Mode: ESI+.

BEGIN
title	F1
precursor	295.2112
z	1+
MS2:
59.0496 ... 999 "C3H7O+", 73.0650 ... 974 "C4H9O+", 87.0439 ... 176 "C4H7O2+", 89.0598 ... 777 "C4H9O2+",
102.0913 ... 188, 103.0753 ... 260 "C5H11O2+", 117.0910 ... 928 "C6H13O2+", 123.1169 ... 197 "C9H15+",
133.0859 ... 107 "C6H13O3+", 143.0944 ... 198, 161.1171 ... 88 "C8H17O3+", 193.1388 ... 77,
202.1072 ... 177, 249.0915 ... 245
END
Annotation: C14H31O6+; most likely C14H30O6 as [M+H]+. No structure assigned. Class: Organooxygen compounds. (p = 0.99). Observed at 3.2 min.
Candidates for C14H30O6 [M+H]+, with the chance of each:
- 3,6,9,12,15,18-Hexaoxaicosane, CCOCCOCCOCCOCCOCCOCC, p=10%
- not listed, p=90%

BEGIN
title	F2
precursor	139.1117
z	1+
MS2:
55.0547 ... 147 "C4H7+", 56.9653 ... 106, 67.0546 ... 107 "C5H7+", 69.0702 ... 419 "C5H9+",
74.0967 ... 226, 79.0544 ... 141 "C6H7+", 81.0700 ... 373 "C6H9+", 83.0493 ... 109 "C5H7O+",
93.0699 ... 394 "C7H9+", 95.0855 ... 370 "C7H11+", 97.0648 ... 164 "C6H9O+", 116.9654 ... 71,
121.1012 ... 383 "C9H13+", 139.1117 ... 999 "C9H15O+ (precursor)"
END
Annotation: The ion is C9H15O+. (p = 1.00). Observed at 3.3 min.

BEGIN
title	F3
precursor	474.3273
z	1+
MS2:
59.0496 ... 318 "C3H7O+", 87.0441 ... 131 "C4H7O2+", 89.0597 ... 999 "C4H9O2+", 99.0436 ... 37,
103.0754 ... 202 "C5H11O2+", 133.0859 ... 521 "C6H13O3+", 147.1015 ... 168 "C7H15O3+", 151.8234 ... 36,
159.0652 ... 150 "C7H11O4+", 177.1119 ... 48 "C8H17O4+", 191.1281 ... 33, 216.1229 ... 238 "C10H18NO4+",
326.3180 ... 43
END
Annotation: The ion is C21H48NO10+. Class: Organooxygen compounds. (p = 0.99). Observed at 3.3 min.

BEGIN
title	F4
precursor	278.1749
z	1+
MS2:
55.0547 ... 65 "C4H7+", 80.9480 ... 96, 101.0596 ... 273 "C5H9O2+", 124.0871 ... 154,
126.0920 ... 86 "C7H12NO+", 133.1008 ... 77 "C10H13+", 135.9567 ... 65, 156.0115 ... 71,
160.1122 ... 695 "C11H14N+", 161.0961 ... 153 "C11H13O+", 204.0438 ... 269, 242.1537 ... 85 "C16H20NO+",
260.1648 ... 628 "C16H22NO2+", 278.1736 ... 999 "C16H24NO3+ (precursor)"
END
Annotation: C16H24NO3+; most likely C16H23NO3 as [M+H]+. No structure assigned. Class: Organooxygen compounds. (p = 0.99). Observed at 3.3 min.

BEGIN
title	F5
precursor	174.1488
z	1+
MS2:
59.0496 ... 150 "C3H7O+", 69.0702 ... 75 "C5H9+", 128.1433 ... 999 "C8H18N+", 129.1468 ... 28,
132.0806 ... 62, 151.9373 ... 50
END
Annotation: C9H20NO2+; most likely C9H19NO2 as [M+H]+. No structure assigned. Class: Carboxylic acids and derivatives. (p = 0.99). Observed at 2.9 min.
Candidates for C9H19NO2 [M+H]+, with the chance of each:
- 2-Aminononanoic acid, CCCCCCCC(N)C(=O)O, p=23%
- not listed, p=77%

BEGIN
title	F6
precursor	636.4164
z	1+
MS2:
52.0719 ... 25, 60.9430 ... 34, 67.8964 ... 29, 87.0442 ... 75 "C4H7O2+",
89.0598 ... 999 "C4H9O2+", 91.9113 ... 45, 97.0061 ... 35, 106.0926 ... 33,
133.0859 ... 808 "C6H13O3+", 177.1128 ... 138 "C8H17O4+", 474.3553 ... 37
END
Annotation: C28H62NO14+; most likely C28H58O14 as [M+NH4]+. No structure assigned. Class: Organooxygen compounds. (p = 0.92). Observed at 3.1 min.
Candidates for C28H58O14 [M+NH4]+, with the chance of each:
- CCOCCOCCOCCOCCOCCOCCOCCOCCOCCOCCOCCOCCOCCO, p=19%
- OCCOCCOCCOCCOCCOCCOCCCCOCCOCCOCCOCCOCCOCCO (in silico), p=13%
- not listed, p=68%

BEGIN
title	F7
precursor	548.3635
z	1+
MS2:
87.0442 ... 99 "C4H7O2+", 89.0597 ... 999 "C4H9O2+", 107.0703 ... 21, 131.0704 ... 45 "C6H11O3+",
133.0859 ... 732 "C6H13O3+", 175.0962 ... 22, 177.1122 ... 220 "C8H17O4+", 221.1376 ... 39,
503.3066 ... 57 "C22H47O12+", 548.3644 ... 26 "C24H54NO12+ (precursor)"
END
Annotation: C24H54NO12+; most likely C24H50O12 as [M+NH4]+. No structure assigned. Class: Organooxygen compounds. (p = 0.95). Observed at 2.9 min.
Candidates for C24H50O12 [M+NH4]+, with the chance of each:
- CCOCCOCCOCCOCCOCCOCCOCCOCCOCCOCCOCCO (in silico), p=13%
- not listed, p=87%

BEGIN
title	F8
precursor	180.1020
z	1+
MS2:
83.0493 ... 23 "C5H7O+", 94.0653 ... 22 "C6H8N+", 121.0647 ... 16 "C8H9O+", 124.0757 ... 16 "C7H10NO+",
133.1010 ... 19, 135.0803 ... 17 "C9H11O+", 136.0760 ... 118 "C8H10NO+", 137.0596 ... 14 "C8H9O2+",
138.0912 ... 68 "C8H12NO+", 152.1069 ... 41 "C9H14NO+", 162.0914 ... 148 "C10H12NO+", 164.1427 ... 15,
174.9854 ... 69, 180.1019 ... 999 "C10H14NO2+ (precursor)"
END
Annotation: The ion is C10H14NO2+. May be an in-source fragment. (p = 1.00). Observed at 3.0 min.

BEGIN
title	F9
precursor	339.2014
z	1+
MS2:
59.0496 ... 104 "C3H7O+", 87.0442 ... 999 "C4H7O2+", 89.0598 ... 347 "C4H9O2+", 101.0598 ... 125 "C5H9O2+",
103.0391 ... 128 "C4H7O3+", 103.0753 ... 34, 117.0546 ... 80 "C5H9O3+", 131.0703 ... 34,
133.0857 ... 136 "C6H13O3+", 147.1020 ... 23, 177.1120 ... 53 "C8H17O4+", 275.7665 ... 21
END
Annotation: C15H31O8+; most likely C15H30O8 as [M+H]+. No structure assigned. (p = 0.92). Observed at 3.0 min.
Candidates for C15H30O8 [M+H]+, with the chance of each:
- COCCOCCOCCOCCOCCOCCC(=O)OC, p=10%
- CCOC(=O)COCCOCCOCCOCCOCCOC, p=4%
- not listed, p=86%

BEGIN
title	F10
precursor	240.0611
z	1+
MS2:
80.0346 ... 26 "CH6NO3+", 84.9599 ... 43, 89.0597 ... 46, 91.0543 ... 401 "C7H7+",
93.0699 ... 64 "C7H9+", 175.0348 ... 28 "C5H7N2O5+", 181.0475 ... 65 "C7H7N3O3+•", 196.0719 ... 35 "C8H10N3O3+",
197.1349 ... 29, 199.0345 ... 47 "C7H7N2O5+", 217.0454 ... 55, 222.0513 ... 130 "C9H8N3O4+",
240.0613 ... 999 "C9H10N3O5+ (precursor)"
END
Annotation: Formula only (level 4): C9H9N3O5, [M+H]+. Observed at 3.0 min.

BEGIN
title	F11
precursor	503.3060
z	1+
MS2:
73.0649 ... 21, 87.0441 ... 92 "C4H7O2+", 89.0597 ... 999 "C4H9O2+ (*CCOCCO)", 90.0630 ... 27,
131.0704 ... 21 "C6H11O3+", 133.0859 ... 514 "C6H13O3+ (*CCOCCOCCO)", 177.1121 ... 107 "C8H17O4+ (*CCOCCOCCOCCO)"
END
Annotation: undecaethylene glycol, C22H46O12, [M+H]+, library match (level 2). SMILES OCCOCCOCCOCCOCCOCCOCCOCCOCCOCCOCCO No standard was run, so an isomer is possible. Observed at 2.9 min.

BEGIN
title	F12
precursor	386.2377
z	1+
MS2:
59.0495 ... 131 "C3H7O+", 87.0442 ... 965 "C4H7O2+", 89.0597 ... 459 "C4H9O2+", 102.0909 ... 84,
103.0390 ... 999 "C4H7O3+", 124.1631 ... 62, 133.0859 ... 240 "C6H13O3+", 147.1022 ... 74 "C7H15O3+",
214.0570 ... 61, 224.2463 ... 61
END
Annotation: C16H36NO9+; most likely C16H32O9 as [M+NH4]+. No structure assigned. Class: Carboxylic acids and derivatives. (p = 0.96). Observed at 2.9 min.
Candidates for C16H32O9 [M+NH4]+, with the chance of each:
- COCCOCCOCCOCCOCCOCCOCC(=O)OC, p=50%
- COCCOCCOCCOCCOCCOCCOCCC(=O)O, p=8%
- not listed, p=42%

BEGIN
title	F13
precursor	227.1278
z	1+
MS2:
55.0548 ... 150 "C4H7+", 67.0546 ... 166 "C5H7+", 79.0545 ... 104 "C6H7+", 81.0701 ... 92 "C6H9+",
83.0858 ... 94 "C6H11+", 93.0697 ... 51 "C7H9+", 97.1012 ... 467 "C7H13+", 107.0854 ... 172 "C8H11+",
109.1011 ... 72 "C8H13+", 125.0961 ... 544 "C8H13O+", 135.0807 ... 83 "C9H11O+", 171.1016 ... 70 "C9H15O3+",
189.1122 ... 312 "C9H17O4+", 227.1279 ... 999 "C12H19O4+ (precursor)"
END
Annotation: The ion is C12H19O4+. (p = 1.00). Observed at 3.1 min.

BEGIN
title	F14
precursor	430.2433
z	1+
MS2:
81.0701 ... 77 "C6H9+", 84.0809 ... 59 "C5H10N+", 89.0598 ... 53 "C4H9O2+", 99.0441 ... 42 "C5H7O2+",
102.0914 ... 81 "C5H12NO+", 115.0390 ... 120 "C5H7O3+", 123.1169 ... 253 "C9H15+", 133.0862 ... 24,
159.0653 ... 268 "C7H11O4+", 176.0917 ... 38, 216.1233 ... 999 "C10H18NO4+", 217.1265 ... 61,
242.1395 ... 34, 430.2441 ... 214 "C21H36NO8+ (precursor)"
END
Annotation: The ion is C21H36NO8+. Class: Carboxylic acids and derivatives. (p = 0.99). Observed at 3.1 min.

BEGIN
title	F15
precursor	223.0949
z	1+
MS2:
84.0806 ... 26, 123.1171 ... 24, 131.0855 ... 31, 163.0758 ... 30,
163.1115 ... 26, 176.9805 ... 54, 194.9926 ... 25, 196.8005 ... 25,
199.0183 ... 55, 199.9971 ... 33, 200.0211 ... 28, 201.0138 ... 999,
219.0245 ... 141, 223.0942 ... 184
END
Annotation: Unknown. Observed at 3.0 min.

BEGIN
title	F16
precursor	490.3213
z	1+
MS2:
87.0444 ... 91 "C4H7O2+", 89.0597 ... 999 "C4H9O2+", 91.9126 ... 43, 124.8881 ... 38,
133.0859 ... 568 "C6H13O3+", 177.1120 ... 101 "C8H17O4+", 181.0240 ... 96, 411.7487 ... 46,
449.1195 ... 54
END
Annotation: C21H48NO11+; most likely C21H44O11 as [M+NH4]+. No structure assigned. (p = 0.98). Observed at 3.0 min.
Candidates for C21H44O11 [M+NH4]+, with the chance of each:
- COCCOCCOCCOCCOCCOCCOCCOCCOCCOCCO, p=30%
- OCCOCCOCCOCCOCCCOCCOCCOCCOCCOCCO (in silico), p=3%
- CC(O)COCCOCCOCCOCCOCCOCCOCCOCCOCCO, p=3%
- not listed, p=64%

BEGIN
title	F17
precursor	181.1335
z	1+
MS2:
72.0446 ... 113 "C3H6NO+", 72.0811 ... 583 "C4H10N+", 107.0854 ... 84 "C8H11+", 114.0913 ... 706 "C6H12NO+",
122.0602 ... 93 "C7H8NO+", 122.0965 ... 999 "C8H12N+", 123.0997 ... 75, 139.1229 ... 497 "C8H15N2+",
153.0674 ... 133, 163.1232 ... 77 "C10H15N2+", 164.1077 ... 101 "C10H14NO+", 166.0776 ... 91,
176.9810 ... 135, 181.1338 ... 701 "C10H17N2O+ (precursor)"
END
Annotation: The ion is C10H17N2O+. (p = 1.00). Observed at 2.9 min.

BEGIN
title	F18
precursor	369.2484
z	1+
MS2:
59.0496 ... 609 "C3H7O+", 87.0442 ... 88 "C4H7O2+", 89.0598 ... 999 "C4H9O2+", 101.0598 ... 83 "C5H9O2+",
103.0754 ... 306 "C5H11O2+", 133.0859 ... 322 "C6H13O3+", 147.1016 ... 255 "C7H15O3+", 191.1279 ... 69 "C9H19O4+"
END
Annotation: C17H37O8+; most likely C17H36O8 as [M+H]+. No structure assigned. Class: Organooxygen compounds. (p = 0.98). Observed at 3.1 min.

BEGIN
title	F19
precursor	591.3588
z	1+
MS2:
87.0442 ... 117 "C4H7O2+", 89.0598 ... 999 "C4H9O2+ (*CCOCCO)", 131.0705 ... 32 "C6H11O3+", 133.0860 ... 472 "C6H13O3+ (*CCOCCOCCO)",
177.1118 ... 96 "C8H17O4+ (*CCOCCOCCOCCO)"
END
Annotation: Neutral formula C26H54O14 ([M+H]+); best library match HO-PEG13-OH, SMILES OCCOCCOCCOCCOCCOCCOCCOCCOCCOCCOCCOCCOCCO. A positional isomer or stereoisomer could give the same spectrum. Observed at 3.1 min.

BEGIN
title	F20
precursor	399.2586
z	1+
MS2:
59.0497 ... 148 "C3H7O+", 63.0687 ... 27, 70.0655 ... 38, 85.9529 ... 27,
87.0439 ... 59 "C4H7O2+", 89.0598 ... 999 "C4H9O2+", 91.8792 ... 29, 101.0599 ... 46 "C5H9O2+",
103.0752 ... 53 "C5H11O2+", 133.0859 ... 552 "C6H13O3+", 147.1017 ... 64 "C7H15O3+", 177.1126 ... 38,
191.1246 ... 30, 203.1752 ... 33
END
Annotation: C18H39O9+; most likely C18H38O9 as [M+H]+. No structure assigned. Class: Organooxygen compounds. (p = 0.99). Observed at 3.0 min.

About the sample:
Organism or sample type: Homo sapiens
MS platform: Q Exactive
Preparation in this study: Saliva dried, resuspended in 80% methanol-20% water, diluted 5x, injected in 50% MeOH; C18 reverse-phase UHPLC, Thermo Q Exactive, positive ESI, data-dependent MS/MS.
This injection: extract: 80% methanol; material: saliva; time: waking
Study: SEED - Saliva Dataset
